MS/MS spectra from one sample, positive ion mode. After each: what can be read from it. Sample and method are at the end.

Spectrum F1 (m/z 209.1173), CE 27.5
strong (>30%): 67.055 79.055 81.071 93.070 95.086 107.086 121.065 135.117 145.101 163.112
Ion formula C12H17O3+; adduct and structure open. Confidence 1.00.
Annotated peaks: 67.055 C5H7+; 79.055 C6H7+; 81.071 C6H9+; 93.070 C7H9+; 95.086 C7H11+; 107.086 C8H11+; 121.065 C8H9O+ loss of C4H8O2; 135.117 C10H15+ loss of C2H2O3; 145.101 C11H13+ loss of CH2O2 + H2O; 163.112 C11H15O+ loss of CH2O2

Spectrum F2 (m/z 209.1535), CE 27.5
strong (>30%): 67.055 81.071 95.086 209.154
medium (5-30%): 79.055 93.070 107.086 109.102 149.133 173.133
Ion formula C13H21O2+; adduct and structure open. Confidence 1.00.
Annotated peaks: 67.055 C5H7+; 79.055 C6H7+; 81.071 C6H9+; 93.070 C7H9+; 95.086 C7H11+; 107.086 C8H11+; 109.102 C8H13+; 149.133 C11H17+ loss of C2H4O2; 173.133 C13H17+ loss of 2 H2O; 209.154 C13H21O2+ (precursor)

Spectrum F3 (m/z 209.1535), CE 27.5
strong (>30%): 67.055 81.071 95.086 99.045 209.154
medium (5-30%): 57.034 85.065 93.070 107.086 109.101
Ion formula C13H21O2+; adduct and structure open. Confidence 1.00.
Annotated peaks: 57.034 C3H5O+; 67.055 C5H7+; 81.071 C6H9+; 85.065 C5H9O+; 93.070 C7H9+; 95.086 C7H11+; 99.045 C5H7O2+; 107.086 C8H11+; 109.101 C8H13+; 209.154 C13H21O2+ (precursor)

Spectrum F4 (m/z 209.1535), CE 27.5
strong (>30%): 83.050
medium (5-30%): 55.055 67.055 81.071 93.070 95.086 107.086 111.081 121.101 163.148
Ion formula C13H21O2+; adduct and structure open. Confidence 1.00.
Annotated peaks: 55.055 C4H7+; 67.055 C5H7+; 81.071 C6H9+; 83.050 C5H7O+; 93.070 C7H9+; 95.086 C7H11+; 107.086 C8H11+; 111.081 C7H11O+ loss of C6H10O; 121.101 C9H13+ loss of C4H8O2; 163.148 C12H19+ loss of CH2O2

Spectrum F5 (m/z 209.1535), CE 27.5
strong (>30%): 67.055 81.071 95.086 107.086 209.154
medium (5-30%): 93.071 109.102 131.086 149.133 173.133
Ion formula C13H21O2+; adduct and structure open. Confidence 1.00.
Annotated peaks: 67.055 C5H7+; 81.071 C6H9+; 93.071 C7H9+; 95.086 C7H11+; 107.086 C8H11+; 109.102 C8H13+; 131.086 C10H11+ loss of C3H10O2; 149.133 C11H17+ loss of C2H4O2; 173.133 C13H17+ loss of 2 H2O; 209.154 C13H21O2+ (precursor)

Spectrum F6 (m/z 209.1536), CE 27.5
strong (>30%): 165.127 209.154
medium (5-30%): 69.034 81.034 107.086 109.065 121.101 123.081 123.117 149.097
Ion formula C13H21O2+; adduct and structure open. Confidence 1.00.
Annotated peaks: 69.034 C4H5O+; 81.034 C5H5O+; 107.086 C8H11+; 109.065 C7H9O+; 121.101 C9H13+ loss of C4H8O2; 123.081 C8H11O+ loss of C5H10O; 123.117 C9H15+ loss of C4H6O2; 149.097 C10H13O+ loss of C3H8O; 165.127 C11H17O+ loss of C2H4O; 209.154 C13H21O2+ (precursor)

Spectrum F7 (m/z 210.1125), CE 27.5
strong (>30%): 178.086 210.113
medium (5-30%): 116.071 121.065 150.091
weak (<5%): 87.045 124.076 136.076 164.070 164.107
Ion C11H16NO3+, likely [M+H]+ of C11H15NO3; structure open. Confidence 0.79.
Annotated peaks: 116.071 C5H10NO2+ loss of C6H6O; 121.065 C8H9O+ loss of C3H7NO2; 124.076 C7H10NO+ loss of C4H6O2; 136.076 C8H10NO+ loss of C3H6O2; 150.091 C9H12NO+ loss of C2H4O2; 164.070 C9H10NO2+ loss of C2H6O; 178.086 C10H12NO2+ loss of CH4O; 210.113 C11H16NO3+ (precursor)

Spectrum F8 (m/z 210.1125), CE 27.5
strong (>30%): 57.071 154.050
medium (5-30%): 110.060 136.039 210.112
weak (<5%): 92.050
Ion C11H16NO3+, likely [M+H]+ of C11H15NO3; structure open. Likely class: Benzene and substituted derivatives. Confidence 0.98.
Annotated peaks: 57.071 C4H9+; 110.060 C6H8NO+; 136.039 C7H6NO2+ loss of C4H10O; 154.050 C7H8NO3+ loss of C4H8; 210.112 C11H16NO3+ (precursor)

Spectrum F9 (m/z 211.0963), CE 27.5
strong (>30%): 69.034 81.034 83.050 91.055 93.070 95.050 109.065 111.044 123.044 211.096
Ion formula C11H15O4+; adduct and structure open. Confidence 0.99.
Annotated peaks: 69.034 C4H5O+; 81.034 C5H5O+; 83.050 C5H7O+; 91.055 C7H7+; 93.070 C7H9+; 95.050 C6H7O+; 109.065 C7H9O+; 111.044 C6H7O2+; 123.044 C7H7O2+ loss of C4H8O2; 211.096 C11H15O4+ (precursor)

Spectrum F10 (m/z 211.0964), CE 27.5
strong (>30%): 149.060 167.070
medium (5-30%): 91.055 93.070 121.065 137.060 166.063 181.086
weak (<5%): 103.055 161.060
Ion formula C11H15O4+; adduct and structure open. Confidence 1.00.
Annotated peaks: 91.055 C7H7+; 93.070 C7H9+; 103.055 C8H7+; 121.065 C8H9O+ loss of C3H6O3; 137.060 C8H9O2+ loss of C3H6O2; 149.060 C9H9O2+ loss of C2H6O2; 161.060 C10H9O2+ loss of CH6O2; 167.070 C9H11O3+ loss of C2H4O; 181.086 C10H13O3+ loss of CH2O

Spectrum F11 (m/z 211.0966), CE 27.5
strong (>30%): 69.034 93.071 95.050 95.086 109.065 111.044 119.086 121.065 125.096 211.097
Ion formula C11H15O4+; adduct and structure open. Confidence 0.99.
Annotated peaks: 69.034 C4H5O+; 93.071 C7H9+; 95.050 C6H7O+; 95.086 C7H11+; 109.065 C7H9O+; 111.044 C6H7O2+; 119.086 C9H11+ loss of C2H4O4; 121.065 C8H9O+ loss of C3H6O3; 125.096 C8H13O+ loss of C3H2O3; 211.097 C11H15O4+ (precursor)

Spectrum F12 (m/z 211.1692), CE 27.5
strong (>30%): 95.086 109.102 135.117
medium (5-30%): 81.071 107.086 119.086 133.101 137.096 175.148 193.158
Ion formula C13H23O2+; adduct and structure open. Confidence 1.00.
Annotated peaks: 81.071 C6H9+; 95.086 C7H11+; 107.086 C8H11+; 109.102 C8H13+; 133.101 C10H13+ loss of C3H10O2; 135.117 C10H15+ loss of C3H8O2; 137.096 C9H13O+ loss of C4H10O; 175.148 C13H19+ loss of 2 H2O; 193.158 C13H21O+ loss of H2O

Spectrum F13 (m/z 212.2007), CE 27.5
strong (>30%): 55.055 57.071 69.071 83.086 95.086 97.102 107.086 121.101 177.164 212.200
Ion formula C13H26NO+; adduct and structure open. Confidence 1.00.
Annotated peaks: 55.055 C4H7+; 57.071 C4H9+; 69.071 C5H9+; 83.086 C6H11+; 95.086 C7H11+; 97.102 C7H13+; 107.086 C8H11+; 177.164 C13H21+ loss of H2O + NH3; 212.200 C13H26NO+ (precursor)

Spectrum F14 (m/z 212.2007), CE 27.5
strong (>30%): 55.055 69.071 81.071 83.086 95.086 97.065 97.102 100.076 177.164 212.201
Ion formula C13H26NO+; adduct and structure open. Confidence 1.00.
Annotated peaks: 55.055 C4H7+; 69.071 C5H9+; 81.071 C6H9+; 83.086 C6H11+; 95.086 C7H11+; 97.065 C6H9O+; 97.102 C7H13+; 100.076 C5H10NO+; 177.164 C13H21+ loss of H2O + NH3; 212.201 C13H26NO+ (precursor)

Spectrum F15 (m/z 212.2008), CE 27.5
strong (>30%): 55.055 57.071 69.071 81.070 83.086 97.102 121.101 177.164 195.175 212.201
Ion formula C13H26NO+; adduct and structure open. Confidence 1.00.
Annotated peaks: 57.071 C4H9+; 69.071 C5H9+; 81.070 C6H9+; 83.086 C6H11+; 97.102 C7H13+; 177.164 C13H21+ loss of H2O + NH3; 195.175 C13H23O+ loss of NH3; 212.201 C13H26NO+ (precursor)

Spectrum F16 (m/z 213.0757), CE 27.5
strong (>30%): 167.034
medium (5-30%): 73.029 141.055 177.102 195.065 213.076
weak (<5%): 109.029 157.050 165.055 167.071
Ion C10H13O5+, likely [M+H]+ of C10H12O5; structure open. Likely class: Organooxygen compounds. Confidence 0.99.
Possible structures for C10H12O5 [M+H]+ (probability): 0.19 COc1cc(C(=O)CCO)cc(O)c1O (in silico); 0.06 5-(1,3-dioxolan-2-yl)-3-methoxybenzene-1,2-diol, COc1cc(C2OCCO2)cc(O)c1O; 0.75 none of these
Annotated peaks: 73.029 C3H5O2+; 141.055 C7H9O3+ loss of C3H4O2; 157.050 C7H9O4+ loss of C3H4O; 165.055 C9H9O3+ loss of CH4O2; 167.034 C8H7O4+ loss of C2H6O; 167.071 C9H11O3+ loss of CH2O2; 195.065 C10H11O4+ loss of H2O; 213.076 C10H13O5+ (precursor)

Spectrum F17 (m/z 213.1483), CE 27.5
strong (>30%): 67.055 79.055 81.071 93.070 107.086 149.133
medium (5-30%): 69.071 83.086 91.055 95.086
Ion formula C12H21O3+; adduct and structure open. Confidence 1.00.
Possible structures for C12H22O4 [M+H-H2O]+ (probability): 0.13 Dodecanedioic acid, O=C(O)CCCCCCCCCCC(=O)O; 0.87 none of these
Annotated peaks: 67.055 C5H7+; 69.071 C5H9+; 79.055 C6H7+; 81.071 C6H9+; 83.086 C6H11+; 91.055 C7H7+; 93.070 C7H9+; 95.086 C7H11+; 107.086 C8H11+; 149.133 C11H17+ loss of CH2O2 + H2O

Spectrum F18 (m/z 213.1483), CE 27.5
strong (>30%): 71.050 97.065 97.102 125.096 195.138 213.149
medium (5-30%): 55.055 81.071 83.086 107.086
Ion formula C12H21O3+; adduct and structure open. Confidence 1.00.
Annotated peaks: 55.055 C4H7+; 71.050 C4H7O+; 81.071 C6H9+; 83.086 C6H11+; 97.065 C6H9O+; 97.102 C7H13+; 107.086 C8H11+; 125.096 C8H13O+ loss of C4H8O2; 195.138 C12H19O2+ loss of H2O; 213.149 C12H21O3+ (precursor)

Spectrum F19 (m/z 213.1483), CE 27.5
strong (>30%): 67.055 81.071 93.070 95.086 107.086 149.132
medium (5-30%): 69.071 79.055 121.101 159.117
Ion formula C12H21O3+; adduct and structure open. Confidence 1.00.
Possible structures for C12H22O4 [M+H-H2O]+ (probability): 0.13 Dodecanedioic acid, O=C(O)CCCCCCCCCCC(=O)O; 0.87 none of these
Annotated peaks: 67.055 C5H7+; 69.071 C5H9+; 79.055 C6H7+; 81.071 C6H9+; 93.070 C7H9+; 95.086 C7H11+; 107.086 C8H11+; 121.101 C9H13+ loss of C3H8O3; 149.132 C11H17+ loss of CH2O2 + H2O; 159.117 C12H15+ loss of 3 H2O

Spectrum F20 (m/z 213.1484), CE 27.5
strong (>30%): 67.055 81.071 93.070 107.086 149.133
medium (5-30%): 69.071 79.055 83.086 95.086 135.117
Ion formula C12H21O3+; adduct and structure open. Confidence 1.00.
Possible structures for C12H22O4 [M+H-H2O]+ (probability): 0.13 Dodecanedioic acid, O=C(O)CCCCCCCCCCC(=O)O; 0.87 none of these
Annotated peaks: 67.055 C5H7+; 69.071 C5H9+; 79.055 C6H7+; 81.071 C6H9+; 83.086 C6H11+; 93.070 C7H9+; 95.086 C7H11+; 107.086 C8H11+; 135.117 C10H15+ loss of C2H6O3; 149.133 C11H17+ loss of CH2O2 + H2O

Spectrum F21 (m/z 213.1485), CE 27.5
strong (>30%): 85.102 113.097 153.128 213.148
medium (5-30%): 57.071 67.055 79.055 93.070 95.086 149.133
Ion formula C12H21O3+; adduct and structure open. Confidence 0.99.
Annotated peaks: 57.071 C4H9+; 67.055 C5H7+; 79.055 C6H7+; 85.102 C6H13+; 93.070 C7H9+; 95.086 C7H11+; 113.097 C7H13O+; 149.133 C11H17+ loss of CH2O2 + H2O; 153.128 C10H17O+ loss of C2H4O2; 213.148 C12H21O3+ (precursor)

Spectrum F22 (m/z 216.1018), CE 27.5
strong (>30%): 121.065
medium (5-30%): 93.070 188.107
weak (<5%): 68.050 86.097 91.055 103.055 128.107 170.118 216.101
Ion formula C13H14NO2+; adduct and structure open. Confidence 1.00.
Annotated peaks: 93.070 C7H9+; 121.065 C8H9O+ loss of C5H5NO; 188.107 C12H14NO+ loss of CO; 216.101 C13H14NO2+ (precursor)

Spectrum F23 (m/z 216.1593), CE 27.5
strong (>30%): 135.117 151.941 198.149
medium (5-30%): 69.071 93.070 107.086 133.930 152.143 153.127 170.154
Ion C11H22NO3+, likely [M+H]+ of C11H21NO3; structure open. Confidence 0.97.
Possible structures for C11H21NO3 [M+H]+ (probability): 0.12 11-amino-11-oxoundecanoic acid, NC(=O)CCCCCCCCCC(=O)O (in silico); 0.88 none of these
Annotated peaks: 69.071 C5H9+; 93.070 C7H9+; 107.086 C8H11+; 135.117 C10H15+ loss of CH7NO3; 152.143 C10H18N+ loss of CH2O2 + H2O; 153.127 C10H17O+ loss of CH5NO2; 170.154 C10H20NO+ loss of CH2O2; 198.149 C11H20NO2+ loss of H2O

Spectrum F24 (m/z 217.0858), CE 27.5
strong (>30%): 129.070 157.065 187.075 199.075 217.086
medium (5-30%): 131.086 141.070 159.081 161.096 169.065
Level 3: related to the [M+H-H2O]+ ion of 1-[3-hydroxy-2-(2-hydroxypropan-2-yl)-2,3-dihydro-1-benzofuran-5-yl]ethanone, CC(=O)c1ccc2c(c1)C(O)C(C(C)(C)O)O2, with -H2 (-2.0157 Da). 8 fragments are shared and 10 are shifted. That gives C13H13O3+. The formula is firmer than the structure.
Annotated peaks: 129.070 C10H9+ loss of C3H4O3; 131.086 C10H11+ loss of C3H2O3; 141.070 C11H9+ loss of C2H4O3; 157.065 C11H9O+ loss of C2H4O2; 159.081 C11H11O+ loss of C2H2O2; 169.065 C12H9O+ loss of CH4O2; 187.075 C12H11O2+ loss of CH2O; 199.075 C13H11O2+ loss of H2O; 217.086 C13H13O3+ (precursor)

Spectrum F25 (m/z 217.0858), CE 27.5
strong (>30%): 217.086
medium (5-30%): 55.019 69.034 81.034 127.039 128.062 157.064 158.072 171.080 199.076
Ion formula C13H13O3+; adduct and structure open. Confidence 0.98.
Annotated peaks: 55.019 C3H3O+; 69.034 C4H5O+; 81.034 C5H5O+; 127.039 C6H7O3+ loss of C7H6; 128.062 C10H8+•; 157.064 C11H9O+ loss of C2H4O2; 158.072 C11H10O+•; 171.080 C12H11O+ loss of CH2O2; 199.076 C13H11O2+ loss of H2O; 217.086 C13H13O3+ (precursor)

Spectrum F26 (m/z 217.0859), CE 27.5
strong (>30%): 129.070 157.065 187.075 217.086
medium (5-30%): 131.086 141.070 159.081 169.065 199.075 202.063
Level 3: related to the [M+H-H2O]+ ion of 1-[3-hydroxy-2-(2-hydroxypropan-2-yl)-2,3-dihydro-1-benzofuran-5-yl]ethanone, CC(=O)c1ccc2c(c1)C(O)C(C(C)(C)O)O2, with -H2 (-2.0157 Da). 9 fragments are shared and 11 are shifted. Ion formula C13H13O3+. The link is tentative.
Annotated peaks: 129.070 C10H9+ loss of C3H4O3; 131.086 C10H11+ loss of C3H2O3; 141.070 C11H9+ loss of C2H4O3; 157.065 C11H9O+ loss of C2H4O2; 159.081 C11H11O+ loss of C2H2O2; 169.065 C12H9O+ loss of CH4O2; 187.075 C12H11O2+ loss of CH2O; 199.075 C13H11O2+ loss of H2O; 217.086 C13H13O3+ (precursor)

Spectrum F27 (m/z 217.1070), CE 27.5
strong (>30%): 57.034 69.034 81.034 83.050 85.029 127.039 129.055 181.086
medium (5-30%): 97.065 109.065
Ion formula C10H17O5+; adduct and structure open. Confidence 1.00.
Annotated peaks: 57.034 C3H5O+; 69.034 C4H5O+; 81.034 C5H5O+; 83.050 C5H7O+; 85.029 C4H5O2+; 97.065 C6H9O+; 109.065 C7H9O+; 127.039 C6H7O3+ loss of C4H10O2; 129.055 C6H9O3+ loss of C4H8O2; 181.086 C10H13O3+ loss of 2 H2O

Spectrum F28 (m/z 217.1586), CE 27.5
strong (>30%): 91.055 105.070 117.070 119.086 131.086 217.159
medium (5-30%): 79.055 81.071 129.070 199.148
Ion formula C15H21O+; adduct and structure open. Confidence 1.00.
Annotated peaks: 79.055 C6H7+; 81.071 C6H9+; 91.055 C7H7+; 105.070 C8H9+; 117.070 C9H9+; 119.086 C9H11+ loss of C6H10O; 129.070 C10H9+ loss of C5H12O; 131.086 C10H11+ loss of C5H10O; 199.148 C15H19+ loss of H2O; 217.159 C15H21O+ (precursor)

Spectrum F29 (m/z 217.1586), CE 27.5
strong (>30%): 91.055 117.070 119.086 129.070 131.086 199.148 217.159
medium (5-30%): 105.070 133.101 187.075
Ion formula C15H21O+; adduct and structure open. Confidence 1.00.
Annotated peaks: 91.055 C7H7+; 105.070 C8H9+; 117.070 C9H9+; 119.086 C9H11+ loss of C6H10O; 129.070 C10H9+ loss of C5H12O; 131.086 C10H11+ loss of C5H10O; 133.101 C10H13+ loss of C5H8O; 199.148 C15H19+ loss of H2O; 217.159 C15H21O+ (precursor)

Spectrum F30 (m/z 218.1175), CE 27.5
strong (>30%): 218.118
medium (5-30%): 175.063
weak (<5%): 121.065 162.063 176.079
Ion C13H16NO2+, likely [M+H]+ of C13H15NO2; structure open. Confidence 0.97.
Annotated peaks: 121.065 C8H9O+ loss of C5H7NO; 175.063 C10H9NO2+•; 218.118 C13H16NO2+ (precursor)

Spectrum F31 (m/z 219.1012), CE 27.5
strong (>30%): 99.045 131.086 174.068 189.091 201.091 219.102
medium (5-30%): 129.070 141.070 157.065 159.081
Ion formula C13H15O3+; adduct and structure open. Confidence 1.00.
Annotated peaks: 99.045 C5H7O2+; 129.070 C10H9+ loss of C3H6O3; 131.086 C10H11+ loss of C3H4O3; 141.070 C11H9+ loss of C2H6O3; 157.065 C11H9O+ loss of C2H6O2; 159.081 C11H11O+ loss of C2H4O2; 174.068 C11H10O2+•; 189.091 C12H13O2+ loss of CH2O; 201.091 C13H13O2+ loss of H2O; 219.102 C13H15O3+ (precursor)

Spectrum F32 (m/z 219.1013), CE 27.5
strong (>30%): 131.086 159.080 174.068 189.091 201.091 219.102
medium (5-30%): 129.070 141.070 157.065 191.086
Ion formula C13H15O3+; adduct and structure open. Confidence 1.00.
Annotated peaks: 129.070 C10H9+ loss of C3H6O3; 131.086 C10H11+ loss of C3H4O3; 141.070 C11H9+ loss of C2H6O3; 157.065 C11H9O+ loss of C2H6O2; 159.080 C11H11O+ loss of C2H4O2; 174.068 C11H10O2+•; 189.091 C12H13O2+ loss of CH2O; 201.091 C13H13O2+ loss of H2O; 219.102 C13H15O3+ (precursor)

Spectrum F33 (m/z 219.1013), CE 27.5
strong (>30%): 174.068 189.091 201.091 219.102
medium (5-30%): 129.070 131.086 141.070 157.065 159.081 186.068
Ion formula C13H15O3+; adduct and structure open. Confidence 1.00.
Annotated peaks: 129.070 C10H9+ loss of C3H6O3; 131.086 C10H11+ loss of C3H4O3; 141.070 C11H9+ loss of C2H6O3; 157.065 C11H9O+ loss of C2H6O2; 159.081 C11H11O+ loss of C2H4O2; 174.068 C11H10O2+•; 186.068 C12H10O2+•; 189.091 C12H13O2+ loss of CH2O; 201.091 C13H13O2+ loss of H2O; 219.102 C13H15O3+ (precursor)

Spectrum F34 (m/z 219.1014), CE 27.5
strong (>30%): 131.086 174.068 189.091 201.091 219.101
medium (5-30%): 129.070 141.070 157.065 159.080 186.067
Ion formula C13H15O3+; adduct and structure open. Confidence 1.00.
Annotated peaks: 129.070 C10H9+ loss of C3H6O3; 131.086 C10H11+ loss of C3H4O3; 141.070 C11H9+ loss of C2H6O3; 157.065 C11H9O+ loss of C2H6O2; 159.080 C11H11O+ loss of C2H4O2; 174.068 C11H10O2+•; 186.067 C12H10O2+•; 189.091 C12H13O2+ loss of CH2O; 201.091 C13H13O2+ loss of H2O; 219.101 C13H15O3+ (precursor)

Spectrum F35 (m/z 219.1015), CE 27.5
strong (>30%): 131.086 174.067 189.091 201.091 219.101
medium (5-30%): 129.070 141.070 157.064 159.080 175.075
Ion formula C13H15O3+; adduct and structure open. Confidence 1.00.
Annotated peaks: 129.070 C10H9+ loss of C3H6O3; 131.086 C10H11+ loss of C3H4O3; 141.070 C11H9+ loss of C2H6O3; 157.064 C11H9O+ loss of C2H6O2; 159.080 C11H11O+ loss of C2H4O2; 174.067 C11H10O2+•; 175.075 C11H11O2+ loss of C2H4O; 189.091 C12H13O2+ loss of CH2O; 201.091 C13H13O2+ loss of H2O; 219.101 C13H15O3+ (precursor)

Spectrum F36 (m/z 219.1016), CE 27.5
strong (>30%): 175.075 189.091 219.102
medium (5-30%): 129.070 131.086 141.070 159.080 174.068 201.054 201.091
Ion formula C13H15O3+; adduct and structure open. Confidence 1.00.
Annotated peaks: 129.070 C10H9+ loss of C3H6O3; 131.086 C10H11+ loss of C3H4O3; 141.070 C11H9+ loss of C2H6O3; 159.080 C11H11O+ loss of C2H4O2; 174.068 C11H10O2+•; 175.075 C11H11O2+ loss of C2H4O; 189.091 C12H13O2+ loss of CH2O; 201.091 C13H13O2+ loss of H2O; 219.102 C13H15O3+ (precursor)

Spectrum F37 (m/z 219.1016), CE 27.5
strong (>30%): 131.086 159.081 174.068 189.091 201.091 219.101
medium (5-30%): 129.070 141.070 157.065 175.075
Ion formula C13H15O3+; adduct and structure open. Confidence 1.00.
Annotated peaks: 129.070 C10H9+ loss of C3H6O3; 131.086 C10H11+ loss of C3H4O3; 141.070 C11H9+ loss of C2H6O3; 157.065 C11H9O+ loss of C2H6O2; 159.081 C11H11O+ loss of C2H4O2; 174.068 C11H10O2+•; 175.075 C11H11O2+ loss of C2H4O; 189.091 C12H13O2+ loss of CH2O; 201.091 C13H13O2+ loss of H2O; 219.101 C13H15O3+ (precursor)

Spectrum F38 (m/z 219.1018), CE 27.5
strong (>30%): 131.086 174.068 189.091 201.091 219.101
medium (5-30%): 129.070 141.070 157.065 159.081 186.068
Ion formula C13H15O3+; adduct and structure open. Confidence 1.00.
Annotated peaks: 129.070 C10H9+ loss of C3H6O3; 131.086 C10H11+ loss of C3H4O3; 141.070 C11H9+ loss of C2H6O3; 157.065 C11H9O+ loss of C2H6O2; 159.081 C11H11O+ loss of C2H4O2; 174.068 C11H10O2+•; 186.068 C12H10O2+•; 189.091 C12H13O2+ loss of CH2O; 201.091 C13H13O2+ loss of H2O; 219.101 C13H15O3+ (precursor)

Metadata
Study organism: Coptis chinensis
Mass spectrometer: Q Exactive
Project: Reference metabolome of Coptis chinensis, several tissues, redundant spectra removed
